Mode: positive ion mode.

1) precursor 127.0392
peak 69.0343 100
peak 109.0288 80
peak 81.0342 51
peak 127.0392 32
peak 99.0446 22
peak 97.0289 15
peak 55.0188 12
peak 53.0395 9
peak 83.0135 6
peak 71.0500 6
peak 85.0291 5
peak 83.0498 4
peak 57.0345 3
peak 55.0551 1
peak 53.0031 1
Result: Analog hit: Monomethyl glutaric acid | COC(=O)CCCC(=O)O | [M+H-H2O]+ | delta -2.0157 | -H2. That gives C6H7O3+. The link is tentative. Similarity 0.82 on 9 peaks. RT 9 s.
Peaks:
- 127.0392 = C6H7O3+ (precursor)
- 109.0288 = C6H5O2+ (loss of H2O)
- 99.0446 = C5H7O2+ (loss of CO)
- 97.0289 = C5H5O2+ (loss of CH2O)
- 85.0291 = C4H5O2+ (loss of C2H2O)
- 83.0498 = C5H7O+ (loss of CO2)
- 83.0135 = C4H3O2+ (loss of C2H4O)
- 81.0342 = C5H5O+ (loss of CH2O2)
- 71.0500 = C4H7O+ (loss of C2O2)
- 69.0343 = C4H5O+ (loss of C2H2O2)
- 57.0345 = C3H5O+ (loss of C3H2O2)
- 55.0551 = C4H7+ (loss of C2O3)
- 55.0188 = C3H3O+ (loss of C3H4O2)
- 53.0395 = C4H5+ (loss of C2H2O3)
- 53.0031 = C3HO+ (loss of C3H6O2)

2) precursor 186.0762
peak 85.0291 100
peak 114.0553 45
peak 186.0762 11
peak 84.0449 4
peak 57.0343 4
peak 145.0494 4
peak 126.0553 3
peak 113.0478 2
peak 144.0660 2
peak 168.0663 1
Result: The ion is C8H12NO4+. Confidence 0.99. RT 10 s.
Peaks:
- 186.0762 = C8H12NO4+ (precursor)
- 114.0553 = C5H8NO2+ (loss of C3H4O2)
- 85.0291 = C4H5O2+
- 84.0449 = C4H6NO+
- 57.0343 = C3H5O+

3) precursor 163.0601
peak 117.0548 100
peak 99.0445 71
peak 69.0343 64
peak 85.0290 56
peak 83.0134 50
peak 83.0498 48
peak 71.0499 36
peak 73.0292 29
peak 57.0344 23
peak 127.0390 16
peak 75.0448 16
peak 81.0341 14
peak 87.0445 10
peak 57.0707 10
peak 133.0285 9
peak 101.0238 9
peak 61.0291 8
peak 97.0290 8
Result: The ion is C6H11O5+. Confidence 1.00. RT 10 s.
Peaks:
- 127.0390 = C6H7O3+ (loss of 2 H2O)
- 117.0548 = C5H9O3+ (loss of CH2O2)
- 101.0238 = C4H5O3+ (loss of C2H6O2)
- 99.0445 = C5H7O2+ (loss of CH2O2 + H2O)
- 97.0290 = C5H5O2+ (loss of CH6O3)
- 87.0445 = C4H7O2+ (loss of C2H4O3)
- 85.0290 = C4H5O2+ (loss of C2H6O3)
- 83.0498 = C5H7O+ (loss of CH4O4)
- 83.0134 = C4H3O2+ (loss of C2H8O3)
- 81.0341 = C5H5O+ (loss of CH6O4)
- 75.0448 = C3H7O2+ (loss of C3H4O3)
- 73.0292 = C3H5O2+ (loss of C3H6O3)
- 71.0499 = C4H7O+ (loss of C2H4O4)
- 69.0343 = C4H5O+ (loss of C2H6O4)
- 61.0291 = C2H5O2+
- 57.0707 = C4H9+
- 57.0344 = C3H5O+

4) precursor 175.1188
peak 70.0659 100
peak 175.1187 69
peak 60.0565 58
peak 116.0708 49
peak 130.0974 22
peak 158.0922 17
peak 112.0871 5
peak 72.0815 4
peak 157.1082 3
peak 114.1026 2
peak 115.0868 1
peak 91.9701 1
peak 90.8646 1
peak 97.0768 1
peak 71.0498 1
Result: [M+H]+, C6H14N4O2, N=C(N)NCCCC(N)C(=O)O, Arginine [level 2]. (Organic acids and derivatives / Carboxylic acids and derivatives). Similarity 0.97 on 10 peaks. RT 14 s.
Peaks:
- 175.1187 = C6H15N4O2+ (precursor)
- 158.0922 = C6H12N3O2+ (loss of NH3)
- 157.1082 = C6H13N4O+ (loss of H2O)
- 130.0974 = C5H12N3O+ (loss of CH3NO)
- 116.0708 = C5H10NO2+ (loss of CH5N3)
- 115.0868 = C5H11N2O+ (loss of CH4N2O)
- 114.1026 = C5H12N3+ (loss of CH3NO2)
- 112.0871 = C5H10N3+ (loss of CH5NO2)
- 72.0815 = C4H10N+
- 70.0659 = C4H8N+

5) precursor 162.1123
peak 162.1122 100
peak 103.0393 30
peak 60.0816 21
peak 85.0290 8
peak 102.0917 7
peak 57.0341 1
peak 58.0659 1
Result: The ion is C7H16NO3+. Confidence 1.00. RT 14 s.
Peaks:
- 162.1122 = C7H16NO3+ (precursor)
- 103.0393 = C4H7O3+ (loss of C3H9N)
- 102.0917 = C5H12NO+ (loss of C2H4O2)
- 85.0290 = C4H5O2+ (loss of C3H11NO)
- 60.0816 = C3H10N+

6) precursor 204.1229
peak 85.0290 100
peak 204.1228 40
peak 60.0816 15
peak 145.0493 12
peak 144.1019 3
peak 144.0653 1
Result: The ion is C9H18NO4+. Class: Carboxylic acids and derivatives. Confidence 1.00. RT 16 s.
Peaks:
- 204.1228 = C9H18NO4+ (precursor)
- 145.0493 = C6H9O4+ (loss of C3H9N)
- 85.0290 = C4H5O2+
- 60.0816 = C3H10N+

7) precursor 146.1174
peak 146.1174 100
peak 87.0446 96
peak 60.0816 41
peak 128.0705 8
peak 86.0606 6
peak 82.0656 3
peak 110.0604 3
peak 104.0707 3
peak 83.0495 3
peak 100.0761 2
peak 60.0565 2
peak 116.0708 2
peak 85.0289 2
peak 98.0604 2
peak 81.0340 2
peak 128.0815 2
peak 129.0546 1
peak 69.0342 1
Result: Level 3: related to the [M]+ ion of Carnitine, C[N+](C)(C)CC(O)CC(=O)O, with -O (-15.9949 Da). Ion formula C7H16NO2+. The scaffold is a hypothesis. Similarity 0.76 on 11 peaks. RT 17 s.
Peaks:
- 146.1174 = C7H16NO2+ (precursor)
- 98.0604 = C5H8NO+ (loss of C2H8O)
- 87.0446 = C4H7O2+ (loss of C3H9N)
- 86.0606 = C4H8NO+ (loss of C3H8O)
- 83.0495 = C5H7O+ (loss of C2H9NO)
- 82.0656 = C5H8N+ (loss of C2H8O2)
- 69.0342 = C4H5O+ (loss of C3H11NO)
- 60.0816 = C3H10N+ (loss of C4H6O2)

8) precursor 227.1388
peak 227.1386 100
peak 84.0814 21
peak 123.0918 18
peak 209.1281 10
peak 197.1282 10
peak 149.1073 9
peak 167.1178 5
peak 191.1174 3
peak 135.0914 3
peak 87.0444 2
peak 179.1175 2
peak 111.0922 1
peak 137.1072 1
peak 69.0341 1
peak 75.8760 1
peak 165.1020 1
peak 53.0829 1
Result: The ion is C11H19N2O3+. Confidence 0.98. RT 20 s.
Peaks:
- 227.1386 = C11H19N2O3+ (precursor)
- 209.1281 = C11H17N2O2+ (loss of H2O)
- 197.1282 = C10H17N2O2+ (loss of CH2O)
- 191.1174 = C11H15N2O+ (loss of 2 H2O)
- 179.1175 = C10H15N2O+ (loss of CH4O2)
- 167.1178 = C9H15N2O+ (loss of C2H4O2)
- 149.1073 = C9H13N2+ (loss of C2H6O3)
- 137.1072 = C8H13N2+ (loss of C3H6O3)
- 135.0914 = C8H11N2+ (loss of C3H8O3)
- 123.0918 = C7H11N2+
- 111.0922 = C6H11N2+
- 87.0444 = C4H7O2+
- 84.0814 = C5H10N+

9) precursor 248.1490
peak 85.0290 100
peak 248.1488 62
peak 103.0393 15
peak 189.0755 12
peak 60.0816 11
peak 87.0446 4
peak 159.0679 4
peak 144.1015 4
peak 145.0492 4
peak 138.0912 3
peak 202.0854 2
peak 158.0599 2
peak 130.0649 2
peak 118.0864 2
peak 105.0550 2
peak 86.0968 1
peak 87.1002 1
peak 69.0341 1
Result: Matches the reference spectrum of CAR 4:0;O: C11H21NO5, ion [M+H]+. The places of the oxygens and of any double bond are not determined. Belongs to acylcarnitine. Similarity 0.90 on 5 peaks. RT 20 s.
Peaks:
- 248.1488 = C11H22NO5+ (precursor)
- 189.0755 = C8H13O5+ (loss of C3H9N)
- 144.1015 = C7H14NO2+
- 103.0393 = C4H7O3+
- 85.0290 = C4H5O2+
- 60.0816 = C3H10N+

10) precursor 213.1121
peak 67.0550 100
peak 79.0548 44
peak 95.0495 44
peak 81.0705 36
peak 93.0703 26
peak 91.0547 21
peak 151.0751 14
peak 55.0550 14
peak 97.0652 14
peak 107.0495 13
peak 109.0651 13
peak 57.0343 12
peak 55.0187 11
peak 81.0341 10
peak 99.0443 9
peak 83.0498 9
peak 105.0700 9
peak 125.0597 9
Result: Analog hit: Jasmonic acid | CCC=CCC1C(=O)CCC1CC(=O)O | [M+H]+ | delta +1.9793 | +O -CH2. Ion C11H17O4+, neutral C11H16O4. The formula is firmer than the structure. RT 20 s.
Peaks:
- 125.0597 = C7H9O2+ (loss of C4H8O2)
- 109.0651 = C7H9O+
- 107.0495 = C7H7O+
- 105.0700 = C8H9+
- 99.0443 = C5H7O2+
- 97.0652 = C6H9O+
- 95.0495 = C6H7O+
- 93.0703 = C7H9+
- 91.0547 = C7H7+
- 83.0498 = C5H7O+
- 81.0705 = C6H9+
- 81.0341 = C5H5O+
- 79.0548 = C6H7+
- 67.0550 = C5H7+
- 57.0343 = C3H5O+
- 55.0550 = C4H7+
- 55.0187 = C3H3O+

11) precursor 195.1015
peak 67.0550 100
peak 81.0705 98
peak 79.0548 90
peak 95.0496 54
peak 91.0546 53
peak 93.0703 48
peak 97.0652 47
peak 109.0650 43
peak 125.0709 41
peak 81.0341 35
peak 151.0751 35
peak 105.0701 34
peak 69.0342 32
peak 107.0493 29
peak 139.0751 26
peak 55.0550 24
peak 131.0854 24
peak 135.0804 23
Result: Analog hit: Perillaldehyde | C=C(C)C1CC=C(C=O)CC1 | [M+H]+ | delta +43.9898 | +CO2. So [M+H]+ of C11H14O3. Most simply a carboxyl group added, position undetermined. The link is tentative. RT 21 s.
Peaks:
- 151.0751 = C9H11O2+ (loss of C2H4O)
- 139.0751 = C8H11O2+ (loss of C3H4O)
- 131.0854 = C10H11+ (loss of CH2O2 + H2O)
- 109.0650 = C7H9O+ (loss of C4H6O2)
- 107.0493 = C7H7O+ (loss of C4H8O2)
- 105.0701 = C8H9+ (loss of C3H6O3)
- 97.0652 = C6H9O+ (loss of C5H6O2)
- 95.0496 = C6H7O+
- 93.0703 = C7H9+
- 91.0546 = C7H7+
- 81.0705 = C6H9+
- 81.0341 = C5H5O+
- 79.0548 = C6H7+
- 69.0342 = C4H5O+
- 67.0550 = C5H7+
- 55.0550 = C4H7+

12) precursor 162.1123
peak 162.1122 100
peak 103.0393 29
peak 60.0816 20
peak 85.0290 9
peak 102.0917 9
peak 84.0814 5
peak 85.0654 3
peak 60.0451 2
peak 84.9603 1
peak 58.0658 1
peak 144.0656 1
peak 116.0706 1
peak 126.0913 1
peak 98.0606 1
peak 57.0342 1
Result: The ion is C7H16NO3+. Confidence 1.00. RT 22 s.
Peaks:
- 162.1122 = C7H16NO3+ (precursor)
- 103.0393 = C4H7O3+ (loss of C3H9N)
- 102.0917 = C5H12NO+ (loss of C2H4O2)
- 85.0654 = C5H9O+ (loss of C2H7NO2)
- 85.0290 = C4H5O2+ (loss of C3H11NO)
- 84.0814 = C5H10N+ (loss of C2H6O3)
- 60.0816 = C3H10N+
- 60.0451 = C2H6NO+

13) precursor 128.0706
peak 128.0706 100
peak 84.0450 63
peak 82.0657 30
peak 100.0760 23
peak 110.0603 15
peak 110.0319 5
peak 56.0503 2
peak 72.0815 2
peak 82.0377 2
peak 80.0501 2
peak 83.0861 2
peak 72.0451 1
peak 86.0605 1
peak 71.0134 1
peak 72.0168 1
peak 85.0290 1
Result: Level 3: related to the [M+H-H2O]+ ion of 5-aminopentanoate, NCCCCC(=O)O, with +CO (+27.9949 Da). Ion formula C6H10NO2+. The scaffold is a hypothesis. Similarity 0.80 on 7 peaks. RT 31 s.
Peaks:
- 128.0706 = C6H10NO2+ (precursor)
- 110.0603 = C6H8NO+ (loss of H2O)
- 100.0760 = C5H10NO+ (loss of CO)
- 86.0605 = C4H8NO+ (loss of C2H2O)
- 85.0290 = C4H5O2+ (loss of C2H5N)
- 84.0450 = C4H6NO+ (loss of C2H4O)
- 82.0657 = C5H8N+ (loss of CH2O2)
- 72.0815 = C4H10N+ (loss of C2O2)
- 72.0451 = C3H6NO+ (loss of C3H4O)
- 56.0503 = C3H6N+ (loss of C3H4O2)

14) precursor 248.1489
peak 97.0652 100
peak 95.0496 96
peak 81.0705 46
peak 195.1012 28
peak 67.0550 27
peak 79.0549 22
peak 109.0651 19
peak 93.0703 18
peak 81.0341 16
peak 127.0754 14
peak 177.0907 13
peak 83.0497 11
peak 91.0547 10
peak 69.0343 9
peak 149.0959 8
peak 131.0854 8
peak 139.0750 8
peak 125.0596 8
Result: C11H22NO5+; most likely C11H18O5 as [M+NH4]+. No structure assigned. Confidence 0.97. RT 36 s.
Peaks:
- 195.1012 = C11H15O3+ (loss of 2 H2O + NH3)
- 177.0907 = C11H13O2+ (loss of H9NO3)
- 149.0959 = C10H13O+ (loss of CH9NO4)
- 139.0750 = C8H11O2+
- 131.0854 = C10H11+
- 127.0754 = C7H11O2+
- 125.0596 = C7H9O2+
- 109.0651 = C7H9O+
- 97.0652 = C6H9O+
- 95.0496 = C6H7O+
- 93.0703 = C7H9+
- 91.0547 = C7H7+
- 83.0497 = C5H7O+
- 81.0705 = C6H9+
- 81.0341 = C5H5O+
- 79.0549 = C6H7+
- 69.0343 = C4H5O+
- 67.0550 = C5H7+

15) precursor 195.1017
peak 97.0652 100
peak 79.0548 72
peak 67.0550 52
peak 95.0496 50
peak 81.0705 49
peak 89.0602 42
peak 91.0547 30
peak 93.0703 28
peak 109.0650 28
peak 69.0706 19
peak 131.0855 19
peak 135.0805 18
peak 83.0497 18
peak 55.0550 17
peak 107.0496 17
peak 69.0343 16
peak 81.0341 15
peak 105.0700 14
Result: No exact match. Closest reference: Jasmonic acid, CCC=CCC1C(=O)CCC1CC(=O)O ([M+H]+ 211.1329), shifted by -16.0313 (-CH4). Ion C11H15O3+, neutral C11H14O3. The formula is firmer than the structure. Co-elutes with scan 14, which gives this ion as a fragment: possibly formed in the source. RT 37 s.
Peaks:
- 135.0805 = C9H11O+ (loss of C2H4O2)
- 131.0855 = C10H11+ (loss of CH2O2 + H2O)
- 109.0650 = C7H9O+ (loss of C4H6O2)
- 107.0496 = C7H7O+ (loss of C4H8O2)
- 105.0700 = C8H9+ (loss of C3H6O3)
- 97.0652 = C6H9O+ (loss of C5H6O2)
- 95.0496 = C6H7O+
- 93.0703 = C7H9+
- 91.0547 = C7H7+
- 83.0497 = C5H7O+
- 81.0705 = C6H9+
- 81.0341 = C5H5O+
- 79.0548 = C6H7+
- 69.0706 = C5H9+
- 69.0343 = C4H5O+
- 67.0550 = C5H7+
- 55.0550 = C4H7+

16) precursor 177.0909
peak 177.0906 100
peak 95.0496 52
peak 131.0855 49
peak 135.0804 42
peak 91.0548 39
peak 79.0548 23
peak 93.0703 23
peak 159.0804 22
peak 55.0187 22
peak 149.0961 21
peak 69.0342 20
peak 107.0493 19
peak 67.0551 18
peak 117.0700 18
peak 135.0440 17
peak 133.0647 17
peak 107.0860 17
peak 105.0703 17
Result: The ion is C11H13O2+. Confidence 1.00. RT 37 s.
Peaks:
- 177.0906 = C11H13O2+ (precursor)
- 159.0804 = C11H11O+ (loss of H2O)
- 149.0961 = C10H13O+ (loss of CO)
- 135.0804 = C9H11O+ (loss of C2H2O)
- 135.0440 = C8H7O2+ (loss of C3H6)
- 133.0647 = C9H9O+ (loss of C2H4O)
- 131.0855 = C10H11+ (loss of CH2O2)
- 117.0700 = C9H9+ (loss of C2H4O2)
- 107.0860 = C8H11+ (loss of C3H2O2)
- 107.0493 = C7H7O+ (loss of C4H6O)
- 105.0703 = C8H9+ (loss of C3H4O2)
- 95.0496 = C6H7O+ (loss of C5H6O)
- 93.0703 = C7H9+ (loss of C4H4O2)
- 91.0548 = C7H7+ (loss of C4H6O2)
- 79.0548 = C6H7+ (loss of C5H6O2)
- 69.0342 = C4H5O+
- 67.0551 = C5H7+
- 55.0187 = C3H3O+

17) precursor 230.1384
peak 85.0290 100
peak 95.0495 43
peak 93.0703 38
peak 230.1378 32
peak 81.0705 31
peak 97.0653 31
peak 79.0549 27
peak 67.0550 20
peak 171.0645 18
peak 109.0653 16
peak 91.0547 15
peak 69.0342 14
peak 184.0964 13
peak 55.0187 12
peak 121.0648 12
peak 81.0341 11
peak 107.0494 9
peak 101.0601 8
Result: Level 3: CAR 4:1 | C11H19NO4 | [M+H]+. RT 37 s.
Peaks:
- 230.1378 = C11H20NO4+ (precursor)
- 184.0964 = C9H14NO3+ (loss of C2H6O)
- 121.0648 = C8H9O+
- 109.0653 = C7H9O+
- 107.0494 = C7H7O+
- 101.0601 = C5H9O2+
- 97.0653 = C6H9O+
- 95.0495 = C6H7O+
- 93.0703 = C7H9+
- 91.0547 = C7H7+
- 85.0290 = C4H5O2+
- 81.0705 = C6H9+
- 81.0341 = C5H5O+
- 79.0549 = C6H7+
- 69.0342 = C4H5O+
- 67.0550 = C5H7+
- 55.0187 = C3H3O+

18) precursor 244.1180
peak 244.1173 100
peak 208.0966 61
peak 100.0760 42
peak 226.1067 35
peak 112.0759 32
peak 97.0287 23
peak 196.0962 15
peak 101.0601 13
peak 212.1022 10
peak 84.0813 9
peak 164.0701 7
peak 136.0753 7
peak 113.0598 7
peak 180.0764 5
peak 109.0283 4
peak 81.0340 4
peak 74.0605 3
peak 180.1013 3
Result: The ion is C11H18NO5+. Confidence 0.99. RT 38 s.
Peaks:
- 244.1173 = C11H18NO5+ (precursor)
- 226.1067 = C11H16NO4+ (loss of H2O)
- 208.0966 = C11H14NO3+ (loss of 2 H2O)
- 196.0962 = C10H14NO3+ (loss of CH4O2)
- 180.1013 = C10H14NO2+ (loss of CH2O2 + H2O)
- 164.0701 = C9H10NO2+ (loss of C2H8O3)
- 136.0753 = C8H10NO+
- 113.0598 = C6H9O2+
- 112.0759 = C6H10NO+
- 109.0283 = C6H5O2+
- 101.0601 = C5H9O2+
- 100.0760 = C5H10NO+
- 97.0287 = C5H5O2+
- 84.0813 = C5H10N+
- 81.0340 = C5H5O+
- 74.0605 = C3H8NO+

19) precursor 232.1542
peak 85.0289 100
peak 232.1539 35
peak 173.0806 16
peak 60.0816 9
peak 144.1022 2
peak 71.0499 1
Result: CAR 4:0, C11H22NO4, [M]+ (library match). Branching and the place of the chain on the backbone are not determined. Class: acylcarnitine. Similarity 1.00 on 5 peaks. RT 40 s.
Peaks:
- 232.1539 = C11H22NO4+ (precursor)
- 173.0806 = C8H13O4+ (loss of C3H9N)
- 144.1022 = C7H14NO2+ (loss of C4H8O2)
- 85.0289 = C4H5O2+
- 71.0499 = C4H7O+
- 60.0816 = C3H10N+

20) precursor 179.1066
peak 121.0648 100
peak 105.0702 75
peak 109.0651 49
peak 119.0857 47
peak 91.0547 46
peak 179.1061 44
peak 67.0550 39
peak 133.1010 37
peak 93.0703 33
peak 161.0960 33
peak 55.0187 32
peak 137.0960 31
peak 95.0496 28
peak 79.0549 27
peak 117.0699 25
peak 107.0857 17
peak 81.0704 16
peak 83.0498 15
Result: The ion is C11H15O2+. Confidence 1.00. RT 40 s.
Peaks:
- 179.1061 = C11H15O2+ (precursor)
- 161.0960 = C11H13O+ (loss of H2O)
- 137.0960 = C9H13O+ (loss of C2H2O)
- 133.1010 = C10H13+ (loss of CH2O2)
- 121.0648 = C8H9O+ (loss of C3H6O)
- 119.0857 = C9H11+ (loss of C2H4O2)
- 117.0699 = C9H9+ (loss of C2H6O2)
- 109.0651 = C7H9O+ (loss of C4H6O)
- 107.0857 = C8H11+ (loss of C3H4O2)
- 105.0702 = C8H9+ (loss of C3H6O2)
- 95.0496 = C6H7O+ (loss of C5H8O)
- 93.0703 = C7H9+ (loss of C4H6O2)
- 91.0547 = C7H7+ (loss of C4H8O2)
- 83.0498 = C5H7O+ (loss of C6H8O)
- 81.0704 = C6H9+ (loss of C5H6O2)
- 79.0549 = C6H7+
- 67.0550 = C5H7+
- 55.0187 = C3H3O+

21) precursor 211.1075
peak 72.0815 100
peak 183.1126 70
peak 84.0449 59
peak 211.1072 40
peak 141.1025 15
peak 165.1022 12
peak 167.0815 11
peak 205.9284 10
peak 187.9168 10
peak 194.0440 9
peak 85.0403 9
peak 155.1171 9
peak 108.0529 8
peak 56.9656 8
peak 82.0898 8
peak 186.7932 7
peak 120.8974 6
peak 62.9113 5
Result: The ion is C10H15N2O3+. Class: Carboxylic acids and derivatives. Confidence 1.00. RT 42 s.
Peaks:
- 211.1072 = C10H15N2O3+ (precursor)
- 183.1126 = C9H15N2O2+ (loss of CO)
- 167.0815 = C8H11N2O2+ (loss of C2H4O)
- 165.1022 = C9H13N2O+ (loss of CH2O2)
- 141.1025 = C7H13N2O+ (loss of C3H2O2)
- 85.0403 = C3H5N2O+
- 84.0449 = C4H6NO+
- 72.0815 = C4H10N+

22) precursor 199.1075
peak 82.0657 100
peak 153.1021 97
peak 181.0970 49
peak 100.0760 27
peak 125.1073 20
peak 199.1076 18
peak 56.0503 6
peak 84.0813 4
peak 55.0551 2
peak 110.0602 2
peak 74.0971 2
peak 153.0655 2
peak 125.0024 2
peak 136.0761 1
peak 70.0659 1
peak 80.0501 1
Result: C9H15N2O3+; most likely C9H14N2O3 as [M+H]+. No structure assigned. Class: Carboxylic acids and derivatives. Confidence 0.84. RT 43 s.
Peaks:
- 199.1076 = C9H15N2O3+ (precursor)
- 181.0970 = C9H13N2O2+ (loss of H2O)
- 153.1021 = C8H13N2O+ (loss of CH2O2)
- 125.1073 = C7H13N2+ (loss of C2H2O3)
- 100.0760 = C5H10NO+ (loss of C4H5NO2)
- 84.0813 = C5H10N+
- 82.0657 = C5H8N+
- 56.0503 = C3H6N+
Possible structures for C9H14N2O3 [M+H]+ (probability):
- CC1NC(=O)C2CCCC(O)N2C1=O (in silico), p=6%
- CC1NC(=O)C2CC(O)CCN2C1=O (in silico), p=4%
- something else, p=90%

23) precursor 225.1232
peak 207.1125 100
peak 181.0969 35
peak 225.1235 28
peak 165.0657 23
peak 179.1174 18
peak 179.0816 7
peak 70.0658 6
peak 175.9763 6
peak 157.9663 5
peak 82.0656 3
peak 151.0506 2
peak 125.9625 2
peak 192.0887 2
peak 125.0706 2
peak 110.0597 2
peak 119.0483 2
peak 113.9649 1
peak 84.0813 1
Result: C11H17N2O3+; most likely C11H16N2O3 as [M+H]+. No structure assigned. Confidence 0.95. RT 43 s.
Peaks:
- 225.1235 = C11H17N2O3+ (precursor)
- 207.1125 = C11H15N2O2+ (loss of H2O)
- 181.0969 = C9H13N2O2+ (loss of C2H4O)
- 179.1174 = C10H15N2O+ (loss of CH2O2)
- 179.0816 = C9H11N2O2+ (loss of C2H6O)
- 165.0657 = C8H9N2O2+ (loss of C3H8O)
- 70.0658 = C4H8N+

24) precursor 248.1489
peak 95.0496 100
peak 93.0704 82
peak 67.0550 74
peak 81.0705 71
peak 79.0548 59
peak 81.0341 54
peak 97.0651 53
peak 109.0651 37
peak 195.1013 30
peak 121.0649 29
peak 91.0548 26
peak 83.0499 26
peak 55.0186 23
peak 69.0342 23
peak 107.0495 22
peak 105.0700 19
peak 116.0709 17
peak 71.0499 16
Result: C11H22NO5+; most likely C11H18O5 as [M+NH4]+. No structure assigned. Confidence 0.97. RT 44 s.
Peaks:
- 195.1013 = C11H15O3+ (loss of 2 H2O + NH3)
- 121.0649 = C8H9O+
- 109.0651 = C7H9O+
- 107.0495 = C7H7O+
- 105.0700 = C8H9+
- 97.0651 = C6H9O+
- 95.0496 = C6H7O+
- 93.0704 = C7H9+
- 91.0548 = C7H7+
- 83.0499 = C5H7O+
- 81.0705 = C6H9+
- 81.0341 = C5H5O+
- 79.0548 = C6H7+
- 71.0499 = C4H7O+
- 69.0342 = C4H5O+
- 67.0550 = C5H7+
- 55.0186 = C3H3O+

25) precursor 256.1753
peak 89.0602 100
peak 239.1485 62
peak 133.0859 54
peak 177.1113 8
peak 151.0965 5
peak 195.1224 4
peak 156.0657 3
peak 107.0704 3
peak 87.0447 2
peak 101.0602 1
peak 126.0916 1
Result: [M+NH4]+ of C10H22O6: pentaethylene glycol, OCCOCCOCCOCCOCCO. Class: Organooxygen compounds. Confidence 0.91. RT 44 s.
Peaks:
- 239.1485 = C10H23O6+ (loss of NH3)
- 195.1224 = C8H19O5+ (loss of C2H7NO)
- 151.0965 = C6H15O4+
- 133.0859 = C6H13O3+
- 89.0602 = C4H9O2+
Possible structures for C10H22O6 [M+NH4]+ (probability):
- pentaethylene glycol, OCCOCCOCCOCCOCCO, p=91%
- something else, p=9%

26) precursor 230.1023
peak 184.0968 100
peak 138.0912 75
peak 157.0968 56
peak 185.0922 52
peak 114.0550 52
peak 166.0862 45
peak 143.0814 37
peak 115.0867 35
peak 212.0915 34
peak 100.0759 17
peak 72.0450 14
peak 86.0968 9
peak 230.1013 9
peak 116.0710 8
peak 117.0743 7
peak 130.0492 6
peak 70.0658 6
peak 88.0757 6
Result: The ion is C10H16NO5+. Class: Carboxylic acids and derivatives. Confidence 0.92. RT 47 s.
Peaks:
- 230.1013 = C10H16NO5+ (precursor)
- 212.0915 = C10H14NO4+ (loss of H2O)
- 184.0968 = C9H14NO3+ (loss of CH2O2)
- 166.0862 = C9H12NO2+ (loss of CH2O2 + H2O)
- 138.0912 = C8H12NO+ (loss of C2H4O4)
- 116.0710 = C5H10NO2+
- 114.0550 = C5H8NO2+
- 100.0759 = C5H10NO+
- 88.0757 = C4H10NO+
- 86.0968 = C5H12N+
- 72.0450 = C3H6NO+
- 70.0658 = C4H8N+

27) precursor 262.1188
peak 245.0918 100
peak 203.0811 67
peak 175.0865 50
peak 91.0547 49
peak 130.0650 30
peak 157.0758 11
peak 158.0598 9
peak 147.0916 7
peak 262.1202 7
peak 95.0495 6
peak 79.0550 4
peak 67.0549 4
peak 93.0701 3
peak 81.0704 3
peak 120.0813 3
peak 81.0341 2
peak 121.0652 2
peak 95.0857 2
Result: C13H16N3O3+; most likely C13H15N3O3 as [M+H]+. No structure assigned. Confidence 0.84. RT 49 s.
Peaks:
- 262.1202 = C13H16N3O3+ (precursor)
- 245.0918 = C13H13N2O3+ (loss of NH3)
- 203.0811 = C11H11N2O2+ (loss of C2H5NO)
- 175.0865 = C10H11N2O+ (loss of C3H5NO2)
- 158.0598 = C10H8NO+
- 157.0758 = C10H9N2+
- 147.0916 = C9H11N2+
- 130.0650 = C9H8N+
- 95.0495 = C6H7O+
- 91.0547 = C7H7+
Possible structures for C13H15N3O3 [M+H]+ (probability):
- 2-[(2S,5S)-5-benzyl-3,6-dioxopiperazin-2-yl]acetamide, NC(=O)CC1NC(=O)C(Cc2ccccc2)NC1=O (in silico), p=21%
- something else, p=79%

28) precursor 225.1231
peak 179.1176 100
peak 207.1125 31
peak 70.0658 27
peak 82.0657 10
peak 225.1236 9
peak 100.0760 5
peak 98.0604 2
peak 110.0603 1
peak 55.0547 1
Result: The ion is C11H17N2O3+. Class: Carboxylic acids and derivatives. Confidence 0.99. RT 54 s.
Peaks:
- 225.1236 = C11H17N2O3+ (precursor)
- 207.1125 = C11H15N2O2+ (loss of H2O)
- 179.1176 = C10H15N2O+ (loss of CH2O2)
- 100.0760 = C5H10NO+
- 82.0657 = C5H8N+
- 70.0658 = C4H8N+

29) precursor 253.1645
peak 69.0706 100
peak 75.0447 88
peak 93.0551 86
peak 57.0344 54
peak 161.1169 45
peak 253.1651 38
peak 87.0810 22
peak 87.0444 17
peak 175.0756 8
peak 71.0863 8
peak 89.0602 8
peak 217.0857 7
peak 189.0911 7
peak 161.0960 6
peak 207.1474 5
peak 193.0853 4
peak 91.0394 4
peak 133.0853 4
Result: C11H25O6+; most likely C11H24O6 as [M+H]+. No structure assigned. Class: Glycerolipids. Confidence 0.99. RT 56 s.
Peaks:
- 253.1651 = C11H25O6+ (precursor)
- 161.1169 = C8H17O3+ (loss of C3H8O3)
- 93.0551 = C3H9O3+
- 91.0394 = C3H7O3+
- 89.0602 = C4H9O2+
- 87.0810 = C5H11O+
- 87.0444 = C4H7O2+
- 75.0447 = C3H7O2+
- 71.0863 = C5H11+
- 69.0706 = C5H9+
- 57.0344 = C3H5O+
Possible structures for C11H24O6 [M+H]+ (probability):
- CC(C)(COCC(O)CO)COCC(O)CO, p=18%
- 3-[5-(2,3-dihydroxypropoxy)pentoxy]propane-1,2-diol, OCC(O)COCCCCCOCC(O)CO, p=13%
- 3-[2-(2,3-dihydroxypropoxymethyl)butoxy]propane-1,2-diol, CCC(COCC(O)CO)COCC(O)CO, p=7%
- something else, p=62%

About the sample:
Sample origin: Solanum tuberosum
Mass spectrometer: Orbitrap
Extract: methanol with 1% acetic acid
Material: tuber skin (periderm)
